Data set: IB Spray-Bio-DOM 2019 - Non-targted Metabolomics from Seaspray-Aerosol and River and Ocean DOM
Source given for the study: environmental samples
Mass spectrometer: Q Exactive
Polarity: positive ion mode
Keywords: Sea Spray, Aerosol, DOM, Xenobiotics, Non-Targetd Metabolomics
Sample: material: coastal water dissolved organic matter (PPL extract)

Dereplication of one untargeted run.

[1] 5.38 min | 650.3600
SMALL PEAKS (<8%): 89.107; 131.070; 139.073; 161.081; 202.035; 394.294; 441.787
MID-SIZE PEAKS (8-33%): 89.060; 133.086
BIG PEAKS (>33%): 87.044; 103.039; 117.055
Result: C27H56NO16+; most likely C27H52O16 as [M+NH4]+. No structure assigned.
Chance of each structure for C27H52O16 [M+NH4]+: COC(=O)COCCOCCOCCOCCOCCOCCOCCOCCOCCOCCOCCOCC(=O)O 0.30; none of these 0.70
Fragment ions: 87.044 C4H7O2+; 89.060 C4H9O2+; 103.039 C4H7O3+; 117.055 C5H9O3+; 131.070 C6H11O3+; 133.086 C6H13O3+; 161.081 C7H13O4+

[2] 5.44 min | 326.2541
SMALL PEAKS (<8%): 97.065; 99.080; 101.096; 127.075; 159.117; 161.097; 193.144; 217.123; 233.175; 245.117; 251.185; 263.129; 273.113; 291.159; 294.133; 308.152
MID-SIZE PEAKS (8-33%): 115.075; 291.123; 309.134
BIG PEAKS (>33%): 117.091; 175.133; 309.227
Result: C15H36NO6+; most likely C15H32O6 as [M+NH4]+. No structure assigned.
Fragment ions: 99.080 C6H11O+; 115.075 C6H11O2+; 117.091 C6H13O2+; 175.133 C9H19O3+ loss of C6H17NO3; 193.144 C9H21O4+ loss of C6H15NO2; 233.175 C12H25O4+ loss of C3H11NO2; 309.227 C15H33O6+ loss of NH3

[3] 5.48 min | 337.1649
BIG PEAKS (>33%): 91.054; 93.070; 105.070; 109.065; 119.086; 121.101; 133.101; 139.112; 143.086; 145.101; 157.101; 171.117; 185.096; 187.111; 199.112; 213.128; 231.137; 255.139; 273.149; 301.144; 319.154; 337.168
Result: C18H25O6+; most likely C18H24O6 as [M+H]+. No structure assigned.
Chance of each structure for C18H24O6 [M+H]+: Dihydrotetrodecamycin, CC1OC(=O)C2=C1OC1C(O)C3(O)CCCCC3C(C)(C2=O)C1C 0.14; CC1C2OC(=O)C3C(=O)C(C)(O)OC2C2CCCCC2C1(C)C3=O 0.03; none of these 0.83
Fragment ions: 91.054 C7H7+; 93.070 C7H9+; 105.070 C8H9+; 109.065 C7H9O+; 119.086 C9H11+; 121.101 C9H13+; 133.101 C10H13+; 139.112 C9H15O+ loss of C9H10O5; 143.086 C11H11+ loss of C7H14O6; 145.101 C11H13+ loss of C7H12O6; 157.101 C12H13+ loss of C6H12O6; 171.117 C13H15+ loss of C5H10O6; 185.096 C13H13O+ loss of C5H12O5; 187.111 C13H15O+ loss of C5H10O5; 199.112 C14H15O+ loss of C4H10O5; 213.128 C15H17O+ loss of C3H8O5; 231.137 C15H19O2+ loss of C3H6O4; 255.139 C17H19O2+ loss of CH6O4; 273.149 C17H21O3+ loss of CH2O2 + H2O; 301.144 C18H21O4+ loss of 2 H2O; 319.154 C18H23O5+ loss of H2O; 337.168 precursor

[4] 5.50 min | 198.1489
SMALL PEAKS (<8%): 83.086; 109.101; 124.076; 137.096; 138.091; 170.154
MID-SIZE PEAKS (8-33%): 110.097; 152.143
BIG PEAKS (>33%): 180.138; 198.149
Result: The ion is C11H20NO2+.
Fragment ions: 109.101 C8H13+ loss of C3H7NO2; 110.097 C7H12N+ loss of C4H8O2; 138.091 C8H12NO+ loss of C3H8O; 152.143 C10H18N+ loss of CH2O2; 180.138 C11H18NO+ loss of H2O; 198.149 precursor

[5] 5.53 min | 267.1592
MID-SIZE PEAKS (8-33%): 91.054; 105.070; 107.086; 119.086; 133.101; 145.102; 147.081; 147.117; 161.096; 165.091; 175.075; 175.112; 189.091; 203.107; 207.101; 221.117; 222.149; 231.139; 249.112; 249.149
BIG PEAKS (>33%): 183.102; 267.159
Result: The ion is C15H23O4+.
Fragment ions: 91.054 C7H7+ loss of C8H16O4; 105.070 C8H9+ loss of C7H14O4; 107.086 C8H11+ loss of C7H12O4; 119.086 C9H11+ loss of C6H12O4; 133.101 C10H13+ loss of C5H10O4; 145.102 C11H13+ loss of C4H10O4; 147.081 C10H11O+ loss of C5H12O3; 147.117 C11H15+ loss of C4H8O4; 161.096 C11H13O+ loss of C4H10O3; 165.091 C10H13O2+ loss of C5H10O2; 175.112 C12H15O+ loss of C3H8O3; 183.102 C10H15O3+ loss of C5H8O; 189.091 C12H13O2+ loss of C3H10O2; 203.107 C13H15O2+ loss of C2H8O2; 207.101 C12H15O3+ loss of C3H8O; 221.117 C13H17O3+ loss of C2H6O; 231.139 C15H19O2+ loss of 2 H2O; 249.149 C15H21O3+ loss of H2O; 267.159 precursor

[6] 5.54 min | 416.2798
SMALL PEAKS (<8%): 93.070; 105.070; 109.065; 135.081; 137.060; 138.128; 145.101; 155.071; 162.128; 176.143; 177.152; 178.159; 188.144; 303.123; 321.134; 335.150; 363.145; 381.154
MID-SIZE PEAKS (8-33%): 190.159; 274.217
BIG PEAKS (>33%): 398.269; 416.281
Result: C25H38NO4+; most likely C25H37NO4 as [M+H]+. No structure assigned.
Chance of each structure for C25H37NO4 [M+H]+: Phomacin C, CC1=CC2C=C(C)C(C)C3C(CC(C)C)NC(=O)C23C(=O)C=CC(O)CC(CO)C1 0.09; Cytochrysin B, CC1=CC2C=C(C)C(C)C3C(CC(C)C)NC(=O)C23OC(=O)C=CC(O)CC(C)C1 0.04; none of these 0.87
Fragment ions: 93.070 C7H9+; 105.070 C8H9+; 109.065 C7H9O+; 135.081 C9H11O+; 137.060 C8H9O2+; 138.128 C9H16N+; 145.101 C11H13+; 155.071 C8H11O3+; 162.128 C11H16N+; 176.143 C12H18N+; 177.152 C12H19N+•; 178.159 C12H20N+; 188.144 C13H18N+; 190.159 C13H20N+; 274.217 C18H28NO+ loss of C7H10O3; 398.269 C25H36NO3+ loss of H2O; 416.281 precursor

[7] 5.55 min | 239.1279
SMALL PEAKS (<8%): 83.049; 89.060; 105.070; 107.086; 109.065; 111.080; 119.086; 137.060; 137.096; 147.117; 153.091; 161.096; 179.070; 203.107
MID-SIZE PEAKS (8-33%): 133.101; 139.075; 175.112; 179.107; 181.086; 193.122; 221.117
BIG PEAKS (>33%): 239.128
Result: Level 3: related to the [M+H-H2O]+ ion of artemisinin, CC1CCC2C(C)C(=O)OC3OC4(C)CCC1C32OO4, with -C2H2 (-26.0157 Da). Ion formula C13H19O4+. The link is tentative.
Fragment ions: 83.049 C5H7O+ loss of C8H12O3; 105.070 C8H9+ loss of C5H10O4; 107.086 C8H11+ loss of C5H8O4; 109.065 C7H9O+ loss of C6H10O3; 119.086 C9H11+ loss of C4H8O4; 133.101 C10H13+ loss of C3H6O4; 137.096 C9H13O+ loss of C4H6O3; 139.075 C8H11O2+ loss of C5H8O2; 147.117 C11H15+ loss of C2H4O4; 153.091 C9H13O2+ loss of C4H6O2; 161.096 C11H13O+ loss of C2H6O3; 175.112 C12H15O+ loss of CH2O2 + H2O; 179.107 C11H15O2+ loss of C2H4O2; 181.086 C10H13O3+ loss of C3H6O; 193.122 C12H17O2+ loss of CH2O2; 203.107 C13H15O2+ loss of 2 H2O; 221.117 C13H17O3+ loss of H2O; 239.128 precursor

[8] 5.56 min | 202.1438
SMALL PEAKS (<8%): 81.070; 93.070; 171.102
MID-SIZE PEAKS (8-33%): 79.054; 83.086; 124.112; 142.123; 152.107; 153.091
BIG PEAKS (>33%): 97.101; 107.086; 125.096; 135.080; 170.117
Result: The ion is C10H20NO3+.
Fragment ions: 79.054 C6H7+ loss of C4H13NO3; 83.086 C6H11+ loss of C4H9NO3; 93.070 C7H9+ loss of C3H11NO3; 97.101 C7H13+ loss of C3H7NO3; 107.086 C8H11+ loss of C2H9NO3; 124.112 C8H14N+ loss of C2H6O3; 125.096 C8H13O+ loss of C2H7NO2; 135.080 C9H11O+ loss of CH9NO2; 142.123 C8H16NO+ loss of C2H4O2; 152.107 C9H14NO+ loss of CH6O2; 153.091 C9H13O2+ loss of CH7NO; 170.117 C9H16NO2+ loss of CH4O

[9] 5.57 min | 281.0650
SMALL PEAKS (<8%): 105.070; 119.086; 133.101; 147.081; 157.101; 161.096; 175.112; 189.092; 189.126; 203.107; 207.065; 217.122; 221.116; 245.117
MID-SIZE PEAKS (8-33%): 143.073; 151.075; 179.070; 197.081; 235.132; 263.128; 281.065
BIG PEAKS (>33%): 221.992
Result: The ion is C13H18BrN2+.
Chance of each structure for C13H18BrN2 [M]+: 2-(5-bromo-1H-indol-3-yl)ethyl-trimethylazanium, C[N+](C)(C)CCc1c[nH]c2ccc(Br)cc12 0.07; C[N+](C)(C)CCc1c[nH]c2cc(Br)ccc12 (in silico) 0.06; none of these 0.87
Fragment ions: 119.086 C9H11+ loss of C4H7BrN2; 133.101 C10H13+ loss of C3H5BrN2; 143.073 C10H9N+•; 221.992 C10H9BrN+ loss of C3H9N; 281.065 precursor

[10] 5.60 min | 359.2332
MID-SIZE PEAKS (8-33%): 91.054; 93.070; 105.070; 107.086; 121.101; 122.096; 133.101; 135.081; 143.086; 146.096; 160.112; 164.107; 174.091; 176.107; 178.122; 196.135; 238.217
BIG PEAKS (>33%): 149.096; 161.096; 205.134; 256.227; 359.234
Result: C21H31N2O3+; most likely C21H30N2O3 as [M+H]+. No structure assigned.
Fragment ions: 91.054 C7H7+; 93.070 C7H9+; 105.070 C8H9+; 107.086 C8H11+; 121.101 C9H13+; 122.096 C8H12N+; 133.101 C10H13+; 135.081 C9H11O+; 143.086 C11H11+; 146.096 C10H12N+; 149.096 C10H13O+; 160.112 C11H14N+ loss of C10H17NO3; 161.096 C11H13O+ loss of C10H18N2O2; 164.107 C10H14NO+ loss of C11H17NO2; 174.091 C11H12NO+ loss of C10H19NO2; 176.107 C11H14NO+ loss of C10H17NO2; 178.122 C11H16NO+ loss of C10H15NO2; 205.134 C12H17N2O+ loss of C9H14O2; 238.217 C15H28NO+ loss of C6H3NO2; 359.234 precursor

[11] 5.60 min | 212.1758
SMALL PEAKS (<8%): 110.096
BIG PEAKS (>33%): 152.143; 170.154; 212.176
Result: C11H22N3O+; most likely C11H21N3O as [M+H]+. No structure assigned.
Fragment ions: 152.143 C10H18N+ loss of CH4N2O; 170.154 C10H20NO+ loss of CH2N2; 212.176 precursor

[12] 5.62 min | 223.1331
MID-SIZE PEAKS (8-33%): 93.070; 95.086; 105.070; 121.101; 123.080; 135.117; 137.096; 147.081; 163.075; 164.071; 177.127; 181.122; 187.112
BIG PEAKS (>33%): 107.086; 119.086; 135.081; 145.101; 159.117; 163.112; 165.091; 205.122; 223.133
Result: The ion is C13H19O3+.
Fragment ions: 93.070 C7H9+ loss of C6H10O3; 95.086 C7H11+ loss of C6H8O3; 105.070 C8H9+ loss of C5H10O3; 107.086 C8H11+ loss of C5H8O3; 119.086 C9H11+ loss of C4H8O3; 121.101 C9H13+ loss of C4H6O3; 123.080 C8H11O+ loss of C5H8O2; 135.081 C9H11O+ loss of C4H8O2; 135.117 C10H15+ loss of C3H4O3; 137.096 C9H13O+ loss of C4H6O2; 145.101 C11H13+ loss of C2H6O3; 147.081 C10H11O+ loss of C3H8O2; 159.117 C12H15+ loss of CH2O2 + H2O; 163.075 C10H11O2+ loss of C3H8O; 163.112 C11H15O+ loss of C2H4O2; 165.091 C10H13O2+ loss of C3H6O; 177.127 C12H17O+ loss of CH2O2; 181.122 C11H17O2+ loss of C2H2O; 187.112 C13H15O+ loss of 2 H2O; 205.122 C13H17O2+ loss of H2O; 223.133 precursor

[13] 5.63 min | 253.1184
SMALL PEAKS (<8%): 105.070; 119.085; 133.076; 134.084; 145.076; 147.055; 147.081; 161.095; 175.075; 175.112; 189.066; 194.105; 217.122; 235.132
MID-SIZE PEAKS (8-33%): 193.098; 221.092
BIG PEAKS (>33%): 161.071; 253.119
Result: C12H17N2O4+; most likely C12H16N2O4 as [M+H]+. No structure assigned.
Chance of each structure for C12H16N2O4 [M+H]+: methyl 3-[5-(3-methoxy-3-oxopropyl)pyrazin-2-yl]propanoate, COC(=O)CCc1cnc(CCC(=O)OC)cn1 0.11; none of these 0.89
Fragment ions: 133.076 C8H9N2+ loss of C4H8O4; 147.055 C8H7N2O+ loss of C4H10O3; 161.071 C9H9N2O+ loss of C3H8O3; 189.066 C10H9N2O2+ loss of C2H8O2; 193.098 C10H13N2O2+ loss of C2H4O2; 194.105 C10H14N2O2+•; 221.092 C11H13N2O3+ loss of CH4O; 253.119 precursor

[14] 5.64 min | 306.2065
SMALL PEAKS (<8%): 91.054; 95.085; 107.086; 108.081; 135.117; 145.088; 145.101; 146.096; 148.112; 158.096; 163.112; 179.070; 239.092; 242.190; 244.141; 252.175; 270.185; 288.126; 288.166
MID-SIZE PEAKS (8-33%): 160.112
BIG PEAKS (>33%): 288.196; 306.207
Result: C18H28NO3+; most likely C18H27NO3 as [M+H]+. No structure assigned.
Fragment ions: 107.086 C8H11+ loss of C10H17NO3; 108.081 C7H10N+ loss of C11H18O3; 148.112 C10H14N+ loss of C8H14O3; 158.096 C11H12N+ loss of C7H16O3; 160.112 C11H14N+ loss of C7H14O3; 163.112 C11H15O+ loss of C7H13NO2; 270.185 C18H24NO+ loss of 2 H2O; 288.196 C18H26NO2+ loss of H2O; 306.207 precursor

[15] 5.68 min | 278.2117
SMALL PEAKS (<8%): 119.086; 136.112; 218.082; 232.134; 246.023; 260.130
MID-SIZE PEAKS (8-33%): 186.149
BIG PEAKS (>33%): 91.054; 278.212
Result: The ion is C17H28NO2+.
Chance of each structure: C[N+](C)(CCCCCCCC(=O)O)Cc1ccccc1 as [M]+ (in silico) 0.11; 10-(benzylamino)decanoic acid, O=C(O)CCCCCCCCCNCc1ccccc1 as [M+H]+ 0.05; none of these 0.84
Fragment ions: 91.054 C7H7+ loss of C10H21NO2; 119.086 C9H11+ loss of C8H17NO2; 186.149 C10H20NO2+ loss of C7H8; 278.212 precursor

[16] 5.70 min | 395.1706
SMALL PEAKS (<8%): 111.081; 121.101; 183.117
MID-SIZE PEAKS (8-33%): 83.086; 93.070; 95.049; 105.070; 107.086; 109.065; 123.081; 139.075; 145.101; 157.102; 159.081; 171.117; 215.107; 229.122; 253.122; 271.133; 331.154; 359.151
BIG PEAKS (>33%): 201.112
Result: C20H27O8+; most likely C20H26O8 as [M+H]+. No structure assigned.
Fragment ions: 83.086 C6H11+; 93.070 C7H9+; 95.049 C6H7O+; 105.070 C8H9+; 107.086 C8H11+; 109.065 C7H9O+; 111.081 C7H11O+; 121.101 C9H13+; 123.081 C8H11O+; 139.075 C8H11O2+; 145.101 C11H13+; 157.102 C12H13+; 159.081 C11H11O+; 171.117 C13H15+; 183.117 C14H15+; 201.112 C10H17O4+ loss of C10H10O4; 215.107 C14H15O2+ loss of C6H12O6; 229.122 C15H17O2+ loss of C5H10O6; 253.122 C17H17O2+ loss of C3H10O6; 271.133 C17H19O3+ loss of C3H8O5; 331.154 C19H23O5+ loss of CH2O2 + H2O

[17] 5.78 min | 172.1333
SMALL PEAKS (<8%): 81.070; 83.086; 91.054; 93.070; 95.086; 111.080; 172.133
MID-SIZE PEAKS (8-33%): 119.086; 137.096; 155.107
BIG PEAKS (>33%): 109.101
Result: C9H18NO2+; most likely C9H14O2 as [M+NH4]+. No structure assigned.
Fragment ions: 81.070 C6H9+ loss of C3H9NO2; 91.054 C7H7+ loss of C2H11NO2; 95.086 C7H11+ loss of C2H7NO2; 109.101 C8H13+ loss of CH5NO2; 111.080 C7H11O+ loss of C2H7NO; 119.086 C9H11+ loss of 2 H2O + NH3; 137.096 C9H13O+ loss of H2O + NH3; 155.107 C9H15O2+ loss of NH3; 172.133 precursor

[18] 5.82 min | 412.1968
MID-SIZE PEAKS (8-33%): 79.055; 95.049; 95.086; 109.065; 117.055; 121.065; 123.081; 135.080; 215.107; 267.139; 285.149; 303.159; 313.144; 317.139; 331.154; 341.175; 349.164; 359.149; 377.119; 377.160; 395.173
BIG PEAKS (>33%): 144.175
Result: The ion is C20H30NO8+.
Fragment ions: 79.055 C6H7+; 95.049 C6H7O+; 95.086 C7H11+; 109.065 C7H9O+; 117.055 C5H9O3+; 121.065 C8H9O+; 123.081 C8H11O+; 135.080 C9H11O+; 215.107 C14H15O2+ loss of C6H15NO6; 285.149 C18H21O3+ loss of C2H9NO5; 303.159 C18H23O4+ loss of C2H7NO4; 313.144 C19H21O4+ loss of CH9NO4; 317.139 C18H21O5+ loss of C2H9NO3; 331.154 C19H23O5+ loss of CH7NO3; 349.164 C19H25O6+ loss of CH5NO2; 359.149 C20H23O6+ loss of 2 H2O + NH3; 377.160 C20H25O7+ loss of H2O + NH3

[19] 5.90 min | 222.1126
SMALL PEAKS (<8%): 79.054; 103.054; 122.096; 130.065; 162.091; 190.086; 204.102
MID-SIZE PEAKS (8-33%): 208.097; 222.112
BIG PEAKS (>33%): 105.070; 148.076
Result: C12H16NO3+; most likely C12H15NO3 as [M+H]+. No structure assigned. Class: Fatty Acyls.
Chance of each structure for C12H15NO3 [M+H]+: methyl 3-oxo-3-(2-phenylethylamino)propanoate, COC(=O)CC(=O)NCCc1ccccc1 0.18; O=C(O)CCC(=O)NCCc1ccccc1 0.04; none of these 0.78
Fragment ions: 105.070 C8H9+ loss of C4H7NO3; 122.096 C8H12N+ loss of C4H4O3; 130.065 C9H8N+ loss of C3H8O3; 148.076 C9H10NO+ loss of C3H6O2; 190.086 C11H12NO2+ loss of CH4O; 208.097 C11H14NO3+ loss of CH2; 222.112 precursor

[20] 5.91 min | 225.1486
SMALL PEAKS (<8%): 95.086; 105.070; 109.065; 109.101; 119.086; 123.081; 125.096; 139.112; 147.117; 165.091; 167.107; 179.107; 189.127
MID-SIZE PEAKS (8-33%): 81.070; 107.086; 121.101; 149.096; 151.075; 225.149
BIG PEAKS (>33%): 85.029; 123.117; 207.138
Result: The ion is C13H21O3+.
Fragment ions: 81.070 C6H9+ loss of C7H12O3; 85.029 C4H5O2+ loss of C9H16O; 95.086 C7H11+ loss of C6H10O3; 105.070 C8H9+ loss of C5H12O3; 107.086 C8H11+ loss of C5H10O3; 109.065 C7H9O+ loss of C6H12O2; 109.101 C8H13+ loss of C5H8O3; 119.086 C9H11+ loss of C4H10O3; 121.101 C9H13+ loss of C4H8O3; 123.081 C8H11O+ loss of C5H10O2; 123.117 C9H15+ loss of C4H6O3; 125.096 C8H13O+ loss of C5H8O2; 139.112 C9H15O+ loss of C4H6O2; 149.096 C10H13O+ loss of C3H8O2; 151.075 C9H11O2+ loss of C4H10O; 165.091 C10H13O2+ loss of C3H8O; 167.107 C10H15O2+ loss of C3H6O; 207.138 C13H19O2+ loss of H2O; 225.149 precursor

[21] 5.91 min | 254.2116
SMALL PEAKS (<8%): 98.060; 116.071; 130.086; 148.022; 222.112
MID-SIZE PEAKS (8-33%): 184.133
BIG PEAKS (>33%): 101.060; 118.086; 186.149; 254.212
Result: The ion is C15H28NO2+.
Fragment ions: 101.060 C5H9O2+ loss of C10H19N; 118.086 C5H12NO2+ loss of C10H16; 130.086 C6H12NO2+ loss of C9H16; 184.133 C10H18NO2+ loss of C5H10; 186.149 C10H20NO2+ loss of C5H8; 254.212 precursor

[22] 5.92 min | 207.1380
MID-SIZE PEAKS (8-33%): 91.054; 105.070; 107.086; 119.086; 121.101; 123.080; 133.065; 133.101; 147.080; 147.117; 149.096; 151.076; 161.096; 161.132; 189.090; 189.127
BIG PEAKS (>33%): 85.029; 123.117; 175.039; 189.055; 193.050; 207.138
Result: The ion is C13H19O2+.
Fragment ions: 85.029 C4H5O2+ loss of C9H14; 91.054 C7H7+ loss of C6H12O2; 105.070 C8H9+ loss of C5H10O2; 107.086 C8H11+ loss of C5H8O2; 119.086 C9H11+ loss of C4H8O2; 121.101 C9H13+ loss of C4H6O2; 123.080 C8H11O+ loss of C5H8O; 123.117 C9H15+ loss of C4H4O2; 133.065 C9H9O+ loss of C4H10O; 133.101 C10H13+ loss of C3H6O2; 147.080 C10H11O+ loss of C3H8O; 147.117 C11H15+ loss of C2H4O2; 149.096 C10H13O+ loss of C3H6O; 151.076 C9H11O2+ loss of C4H8; 161.096 C11H13O+ loss of C2H6O; 161.132 C12H17+ loss of CH2O2; 189.127 C13H17O+ loss of H2O; 207.138 precursor

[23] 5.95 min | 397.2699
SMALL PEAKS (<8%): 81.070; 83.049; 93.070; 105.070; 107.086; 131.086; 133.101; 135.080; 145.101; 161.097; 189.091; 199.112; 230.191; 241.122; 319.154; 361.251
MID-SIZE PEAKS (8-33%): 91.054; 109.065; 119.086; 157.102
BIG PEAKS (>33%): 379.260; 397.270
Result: Tentative composition C21H37N2O5+.
Fragment ions: 81.070 C6H9+; 83.049 C5H7O+; 91.054 C7H7+; 93.070 C7H9+; 105.070 C8H9+; 107.086 C8H11+; 109.065 C7H9O+; 119.086 C9H11+; 131.086 C10H11+; 133.101 C10H13+; 135.080 C9H11O+; 145.101 C11H13+; 157.102 C12H13+; 161.097 C11H13O+; 189.091 C12H13O2+; 199.112 C14H15O+ loss of C7H22N2O4; 230.191 C16H24N+ loss of C5H13NO5; 379.260 C21H35N2O4+ loss of H2O; 397.270 precursor

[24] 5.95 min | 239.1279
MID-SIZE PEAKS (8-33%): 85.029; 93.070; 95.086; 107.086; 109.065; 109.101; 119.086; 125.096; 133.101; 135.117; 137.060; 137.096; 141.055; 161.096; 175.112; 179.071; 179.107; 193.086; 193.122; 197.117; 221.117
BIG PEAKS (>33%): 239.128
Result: C13H19O4+; most likely C13H18O4 as [M+H]+. No structure assigned.
Fragment ions: 85.029 C4H5O2+ loss of C9H14O2; 93.070 C7H9+ loss of C6H10O4; 95.086 C7H11+ loss of C6H8O4; 107.086 C8H11+ loss of C5H8O4; 109.065 C7H9O+ loss of C6H10O3; 109.101 C8H13+ loss of C5H6O4; 119.086 C9H11+ loss of C4H8O4; 125.096 C8H13O+ loss of C5H6O3; 133.101 C10H13+ loss of C3H6O4; 135.117 C10H15+ loss of C3H4O4; 137.060 C8H9O2+ loss of C5H10O2; 137.096 C9H13O+ loss of C4H6O3; 141.055 C7H9O3+ loss of C6H10O; 161.096 C11H13O+ loss of C2H6O3; 175.112 C12H15O+ loss of CH2O2 + H2O; 179.071 C10H11O3+ loss of C3H8O; 179.107 C11H15O2+ loss of C2H4O2; 193.086 C11H13O3+ loss of C2H6O; 193.122 C12H17O2+ loss of CH2O2; 197.117 C11H17O3+ loss of C2H2O; 221.117 C13H17O3+ loss of H2O; 239.128 precursor

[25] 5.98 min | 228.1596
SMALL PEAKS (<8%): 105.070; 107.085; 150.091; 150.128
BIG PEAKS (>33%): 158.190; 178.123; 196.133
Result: The ion is C12H22NO3+.
Fragment ions: 150.091 C9H12NO+ loss of C3H10O2; 178.123 C11H16NO+ loss of CH6O2; 196.133 C11H18NO2+ loss of CH4O
